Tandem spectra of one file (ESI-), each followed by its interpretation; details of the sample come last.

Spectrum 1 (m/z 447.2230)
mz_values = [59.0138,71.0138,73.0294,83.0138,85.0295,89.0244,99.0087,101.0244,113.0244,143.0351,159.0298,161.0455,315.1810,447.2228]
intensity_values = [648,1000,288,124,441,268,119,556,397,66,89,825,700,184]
assignment = ["C2H3O2-","C3H3O2-","C3H5O2-","C4H3O2-","C4H5O2-","C3H5O3-","C4H3O3-","C4H5O3-","C5H5O3-","C6H7O4-","C6H7O5-","C6H9O5-","C16H27O6-","precursor"]
Call: Likely formula C21H36O10 ([M-H]-, ion C21H35O10-). Class: Prenol lipids. Energy setting: 27.5.

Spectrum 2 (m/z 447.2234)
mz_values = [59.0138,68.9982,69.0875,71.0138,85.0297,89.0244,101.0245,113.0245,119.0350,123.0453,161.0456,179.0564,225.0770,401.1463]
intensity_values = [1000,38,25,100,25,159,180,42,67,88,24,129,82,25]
assignment = ["C2H3O2-","","","C3H3O2-","","C3H5O3-","C4H5O3-","C5H5O3-","C4H7O4-","C7H7O2-","","C6H11O6-","C11H13O5-",""]
Call: Ion formula C21H35O10-; adduct and structure open. Class: Prenol lipids. Energy setting: 27.5.

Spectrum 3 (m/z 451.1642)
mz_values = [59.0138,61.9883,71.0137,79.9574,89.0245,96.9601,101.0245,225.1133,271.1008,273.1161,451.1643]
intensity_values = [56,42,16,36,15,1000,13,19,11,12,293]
assignment = ["C2H3O2-","","","","","HO4S-","","","","","precursor"]
Call: Likely formula C19H32O10S ([M-H]-, ion C19H31O10S-). Energy setting: 27.5.

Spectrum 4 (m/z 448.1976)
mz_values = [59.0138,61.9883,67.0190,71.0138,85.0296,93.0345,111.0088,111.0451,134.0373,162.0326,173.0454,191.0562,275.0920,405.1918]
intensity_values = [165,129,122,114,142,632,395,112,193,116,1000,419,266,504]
assignment = ["C2H3O2-","","C4H3O-","C3H3O2-","C4H5O2-","C6H5O-","C5H3O3-","C6H7O2-","C8H6O2-•","C9H6O3-•","C7H9O5-","C7H11O6-","C15H15O5-","C22H29O7- (loss of HNCO)"]
Call: Tentative composition C23H30NO8-. Energy setting: 27.5.

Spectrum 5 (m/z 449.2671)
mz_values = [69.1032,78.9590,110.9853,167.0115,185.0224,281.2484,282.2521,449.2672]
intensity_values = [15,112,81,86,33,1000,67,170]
assignment = ["","O3P-","CH4O4P-","C4H8O5P-","","C18H33O2-","","precursor"]
Call: Likely formula C22H43O7P ([M-H]-, ion C22H42O7P-). Class: Glycerophospholipids. Energy setting: 27.5.
Ranked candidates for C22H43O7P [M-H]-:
- 47% CCCCCCCCC=CCCCCCCCC(=O)OCC(O)COP(=O)(O)OC
- 17% CCCCCCCCC=CCCCCCCCC(=O)OC(CO)COP(=O)(O)OC
- 4% (2-methoxy-3-phosphonooxypropyl) (Z)-octadec-9-enoate, CCCCCCCCC=CCCCCCCCC(=O)OCC(COP(=O)(O)O)OC
- 32% none of these

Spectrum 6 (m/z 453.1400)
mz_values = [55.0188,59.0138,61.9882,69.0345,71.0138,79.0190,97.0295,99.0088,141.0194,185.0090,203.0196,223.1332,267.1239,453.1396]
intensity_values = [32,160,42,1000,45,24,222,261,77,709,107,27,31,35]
assignment = ["","C2H3O2-","","C4H5O-","C3H3O2-","","C5H5O2-","C4H3O3-","C6H5O4-","C7H5O6-","C7H7O7-","","","precursor"]
Call: Likely formula C21H26O11 ([M-H]-, ion C21H25O11-). Energy setting: 27.5.

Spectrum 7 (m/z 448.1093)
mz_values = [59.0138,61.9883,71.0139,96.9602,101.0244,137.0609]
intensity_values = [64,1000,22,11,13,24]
assignment = ["C2H3O2-","","","","",""]
Call: Level 4: C17H22NO13-. Energy setting: 27.5.

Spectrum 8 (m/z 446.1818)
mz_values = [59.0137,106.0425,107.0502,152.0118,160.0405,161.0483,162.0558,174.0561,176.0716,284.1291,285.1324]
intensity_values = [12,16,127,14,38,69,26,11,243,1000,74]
assignment = ["","","C7H7O-","","","","","","C10H10NO2-","C17H18NO3-",""]
Call: Likely formula C23H29NO8 ([M-H]-, ion C23H28NO8-). Class: Isoquinolines and derivatives. Energy setting: 27.5.

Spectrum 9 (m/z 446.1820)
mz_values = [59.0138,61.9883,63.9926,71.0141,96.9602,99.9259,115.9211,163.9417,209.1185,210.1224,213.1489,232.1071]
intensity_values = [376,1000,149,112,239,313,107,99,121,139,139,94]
assignment = ["C2H3O2-","","","C3H3O2-","","","","","C12H17O3-","","C12H21O3-",""]
Call: Ion formula C23H28NO8-; adduct and structure open. Energy setting: 27.5.

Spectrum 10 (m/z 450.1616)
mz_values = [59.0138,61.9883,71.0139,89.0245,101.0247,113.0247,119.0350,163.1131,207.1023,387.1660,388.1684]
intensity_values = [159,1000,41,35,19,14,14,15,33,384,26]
assignment = ["C2H3O2-","","C3H3O2-","","","","","","","",""]
Call: Formula only (level 4): ion C18H28NO12-; adduct uncertain. Energy setting: 27.5.

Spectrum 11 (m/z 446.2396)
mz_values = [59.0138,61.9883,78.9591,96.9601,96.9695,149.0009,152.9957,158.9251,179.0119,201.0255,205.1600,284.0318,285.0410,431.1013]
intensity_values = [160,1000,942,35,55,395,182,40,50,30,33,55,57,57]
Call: No annotation. Energy setting: 27.5.

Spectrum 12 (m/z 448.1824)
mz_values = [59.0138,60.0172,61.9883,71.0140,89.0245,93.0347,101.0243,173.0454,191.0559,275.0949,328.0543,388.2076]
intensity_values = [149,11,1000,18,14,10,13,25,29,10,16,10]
assignment = ["C2H3O2-","","","","","","","","","","",""]
Call: Level 4: C19H30NO11-. Energy setting: 27.5.

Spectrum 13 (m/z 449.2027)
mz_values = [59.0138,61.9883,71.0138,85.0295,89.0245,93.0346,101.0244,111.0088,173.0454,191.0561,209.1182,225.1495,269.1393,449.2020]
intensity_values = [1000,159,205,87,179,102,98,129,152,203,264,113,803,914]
assignment = ["C2H3O2-","","C3H3O2-","C4H5O2-","C3H5O3-","C6H5O-","C4H5O3-","C5H3O3-","C7H9O5-","C7H11O6-","C12H17O3-","C13H21O3-","C14H21O5-","precursor"]
Call: Ion formula C20H33O11-; adduct and structure open. Energy setting: 27.5.

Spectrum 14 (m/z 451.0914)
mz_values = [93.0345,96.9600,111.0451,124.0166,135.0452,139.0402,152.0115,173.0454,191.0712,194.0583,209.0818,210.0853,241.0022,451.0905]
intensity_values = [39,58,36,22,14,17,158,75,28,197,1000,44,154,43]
assignment = ["","HO4S-","","","","","C7H4O4-•","C7H9O5-","","C10H10O4-•","C11H13O4-","","C6H9O8S-","precursor"]
Call: Likely formula C17H24O12S ([M-H]-, ion C17H23O12S-). Class: Organooxygen compounds. Energy setting: 27.5.

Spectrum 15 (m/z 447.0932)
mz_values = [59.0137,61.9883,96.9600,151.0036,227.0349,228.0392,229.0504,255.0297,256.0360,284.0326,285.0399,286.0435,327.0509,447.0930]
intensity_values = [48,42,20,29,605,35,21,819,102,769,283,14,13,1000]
assignment = ["","","","","C13H7O4-","","C13H9O4-","","","C15H8O6-•","C15H9O6-","","","precursor"]
Call: [M-H]-, C21H20O11, O=c1c(OC2OC(CO)C(O)C(O)C2O)c(-c2ccc(O)cc2)oc2cc(O)cc(O)c12, Kaempferol-3-O-glucoside [level 2] A positional isomer or stereoisomer could give the same spectrum. Compound class: Phenylpropanoids and polyketides / Flavonoids. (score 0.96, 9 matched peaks). Energy setting: 27.5.

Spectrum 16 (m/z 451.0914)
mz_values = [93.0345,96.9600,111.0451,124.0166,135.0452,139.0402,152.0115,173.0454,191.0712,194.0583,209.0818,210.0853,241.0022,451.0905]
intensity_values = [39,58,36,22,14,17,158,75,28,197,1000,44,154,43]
assignment = ["","HO4S-","","","","","C7H4O4-•","C7H9O5-","","C10H10O4-•","C11H13O4-","","C6H9O8S-","precursor"]
Call: Likely formula C17H24O12S ([M-H]-, ion C17H23O12S-). Class: Organooxygen compounds. Energy setting: 27.5.

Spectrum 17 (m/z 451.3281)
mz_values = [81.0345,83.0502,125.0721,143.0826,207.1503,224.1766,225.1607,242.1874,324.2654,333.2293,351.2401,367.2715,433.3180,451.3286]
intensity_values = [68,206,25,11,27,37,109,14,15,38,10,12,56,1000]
assignment = ["C5H5O-","C5H7O-","C6H9N2O-","C6H11N2O2-","C12H19N2O-","C12H22N3O-","C12H21N2O2-","C12H24N3O2-","C18H34N3O2-","C18H29N4O2-","C18H31N4O3-","C19H35N4O3- (loss of C5H8O)","C24H41N4O3- (loss of H2O)","precursor"]
Call: Ion formula C24H43N4O4-; adduct and structure open. Class: Lactams. Energy setting: 27.5.

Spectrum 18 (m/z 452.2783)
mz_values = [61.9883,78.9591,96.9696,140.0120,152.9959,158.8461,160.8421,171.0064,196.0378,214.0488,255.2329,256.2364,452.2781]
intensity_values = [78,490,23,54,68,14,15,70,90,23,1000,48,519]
assignment = ["","O3P-","","C2H7NO4P-","C3H6O5P-","","","C3H8O6P-","C5H11NO5P-","","C16H31O2-","","precursor"]
Call: Level 3: LPE 16:0 | C21H44NO7P | [M-H]-. The spectrum gives chain length, not branching or attachment site. Energy setting: 27.5.

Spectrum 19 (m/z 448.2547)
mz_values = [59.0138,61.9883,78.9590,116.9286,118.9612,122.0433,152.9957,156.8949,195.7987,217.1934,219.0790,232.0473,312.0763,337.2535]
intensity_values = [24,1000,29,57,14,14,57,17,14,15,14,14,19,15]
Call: Not annotated. Energy setting: 27.5.

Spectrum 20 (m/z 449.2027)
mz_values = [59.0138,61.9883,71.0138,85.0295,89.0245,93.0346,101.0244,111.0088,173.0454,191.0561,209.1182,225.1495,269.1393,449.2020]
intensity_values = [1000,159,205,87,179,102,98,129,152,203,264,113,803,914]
assignment = ["C2H3O2-","","C3H3O2-","C4H5O2-","C3H5O3-","C6H5O-","C4H5O3-","C5H3O3-","C7H9O5-","C7H11O6-","C12H17O3-","C13H21O3-","C14H21O5-","precursor"]
Call: Ion formula C20H33O11-; adduct and structure open. Energy setting: 27.5.

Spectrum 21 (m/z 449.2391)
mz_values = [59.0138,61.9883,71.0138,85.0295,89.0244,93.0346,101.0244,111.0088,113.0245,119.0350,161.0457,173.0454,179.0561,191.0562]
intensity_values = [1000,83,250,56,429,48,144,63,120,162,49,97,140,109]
assignment = ["C2H3O2-","","C3H3O2-","C4H5O2-","C3H5O3-","C6H5O-","C4H5O3-","C5H3O3-","C5H5O3-","C4H7O4-","C6H9O5-","C7H9O5-","C6H11O6-","C7H11O6-"]
Call: Ion formula C21H37O10-; adduct and structure open. Energy setting: 27.5.

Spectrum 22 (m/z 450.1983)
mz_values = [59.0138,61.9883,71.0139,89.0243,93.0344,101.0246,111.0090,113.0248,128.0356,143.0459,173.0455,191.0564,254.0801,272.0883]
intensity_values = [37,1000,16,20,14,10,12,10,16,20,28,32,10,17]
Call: Level 4: C19H32NO11-. Energy setting: 27.5.

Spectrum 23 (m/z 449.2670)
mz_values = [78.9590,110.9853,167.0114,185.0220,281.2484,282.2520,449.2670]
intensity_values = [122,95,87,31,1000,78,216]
assignment = ["O3P-","CH4O4P-","C4H8O5P-","","C18H33O2-","","precursor"]
Call: Likely formula C22H43O7P ([M-H]-, ion C22H42O7P-). Class: Glycerophospholipids. Energy setting: 27.5.
Ranked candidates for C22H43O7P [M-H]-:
- 47% CCCCCCCCC=CCCCCCCCC(=O)OCC(O)COP(=O)(O)OC
- 17% CCCCCCCCC=CCCCCCCCC(=O)OC(CO)COP(=O)(O)OC
- 4% (2-methoxy-3-phosphonooxypropyl) (Z)-octadec-9-enoate, CCCCCCCCC=CCCCCCCCC(=O)OCC(COP(=O)(O)O)OC
- 32% none of these

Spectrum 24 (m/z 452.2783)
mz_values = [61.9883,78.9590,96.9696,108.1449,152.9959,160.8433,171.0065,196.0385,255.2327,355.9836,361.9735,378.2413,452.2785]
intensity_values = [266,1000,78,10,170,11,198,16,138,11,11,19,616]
assignment = ["","O3P-","H2O4P-","","C3H6O5P-","","C3H8O6P-","","C16H31O2-","","","","precursor"]
Call: LPE 16:0, C21H44NO7P, [M-H]-; lysophosphatidylethanolamine by its class-specific fragments. Branching and the place of the chain on the backbone are not determined. Energy setting: 27.5.

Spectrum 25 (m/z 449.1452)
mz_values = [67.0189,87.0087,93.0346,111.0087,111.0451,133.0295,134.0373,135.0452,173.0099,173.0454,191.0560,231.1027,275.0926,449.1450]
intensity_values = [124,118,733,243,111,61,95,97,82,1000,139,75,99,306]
assignment = ["C4H3O-","C3H3O3-","C6H5O-","C5H3O3-","C6H7O2-","C8H5O2-","","C8H7O2-","C6H5O6-","C7H9O5-","C7H11O6-","C14H15O3-","C15H15O5-","precursor"]
Call: Likely formula C22H26O10 ([M-H]-, ion C22H25O10-). Class: Organooxygen compounds. Energy setting: 27.5.

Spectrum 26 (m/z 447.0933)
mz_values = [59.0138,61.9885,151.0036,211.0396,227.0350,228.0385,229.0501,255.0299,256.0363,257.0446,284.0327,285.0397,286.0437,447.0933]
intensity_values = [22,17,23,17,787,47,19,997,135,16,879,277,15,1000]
assignment = ["","","","","C13H7O4-","","C13H9O4-","","","","C15H8O6-•","","","precursor"]
Call: C21H20O11, seen as [M-H]-. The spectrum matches Kaempferol-3-O-glucoside, c1(-c2ccc(O)cc2)oc2cc(O)cc(O)c2c(=O)c1OC1OC(CO)C(O)C(O)C1O (MSI level 2). No standard was run, so an isomer is possible. Class: Phenylpropanoids and polyketides / Flavonoids. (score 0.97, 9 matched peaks). Energy setting: 27.5.

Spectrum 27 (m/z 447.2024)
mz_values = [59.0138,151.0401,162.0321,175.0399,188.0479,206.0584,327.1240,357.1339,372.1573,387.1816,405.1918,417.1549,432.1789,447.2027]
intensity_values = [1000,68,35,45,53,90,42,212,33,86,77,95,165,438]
assignment = ["C2H3O2-","C8H7O3-","","C10H7O3-","","","C19H19O5-","C20H21O6- (loss of C4H10O2)","","C22H27O6- (loss of C2H4O2)","C22H29O7- (loss of C2H2O)","C22H25O8- (loss of C2H6)","C23H28O8-•","precursor"]
Call: Likely formula C24H32O8 ([M-H]-, ion C24H31O8-). Energy setting: 27.5.

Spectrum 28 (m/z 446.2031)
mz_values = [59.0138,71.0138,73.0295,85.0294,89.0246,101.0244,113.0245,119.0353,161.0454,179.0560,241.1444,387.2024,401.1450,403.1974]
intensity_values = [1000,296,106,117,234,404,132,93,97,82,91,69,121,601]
assignment = ["C2H3O2-","C3H3O2-","C3H5O2-","C4H5O2-","C3H5O3-","C4H5O3-","C5H5O3-","C4H7O4-","C6H9O5-","C6H11O6-","C13H21O4-","C19H31O8- (loss of CHNO2)","C18H25O10- (loss of C2H7N)","C19H31O9- (loss of HNCO)"]
Call: Ion formula C20H32NO10-; adduct and structure open. Energy setting: 27.5.

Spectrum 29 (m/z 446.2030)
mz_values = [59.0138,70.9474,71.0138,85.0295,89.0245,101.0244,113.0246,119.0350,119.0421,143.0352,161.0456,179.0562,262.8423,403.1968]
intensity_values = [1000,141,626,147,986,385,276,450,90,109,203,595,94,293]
assignment = ["C2H3O2-","","C3H3O2-","C4H5O2-","C3H5O3-","C4H5O3-","C5H5O3-","C4H7O4-","","C6H7O4-","C6H9O5-","C6H11O6-","","C19H31O9- (loss of HNCO)"]
Call: Ion formula C20H32NO10-; adduct and structure open. Energy setting: 27.5.

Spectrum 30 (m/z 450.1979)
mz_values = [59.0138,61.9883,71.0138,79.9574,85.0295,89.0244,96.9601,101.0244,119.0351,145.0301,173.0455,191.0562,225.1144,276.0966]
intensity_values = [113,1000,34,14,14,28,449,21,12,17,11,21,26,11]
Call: Not annotated. Energy setting: 27.5.

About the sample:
Organism listed for the study: Rostellularia procumbens
Acquired on: Q Exactive
Title: Reference metabolome of Rostellularia procumbens, several tissues, redundant spectra removed
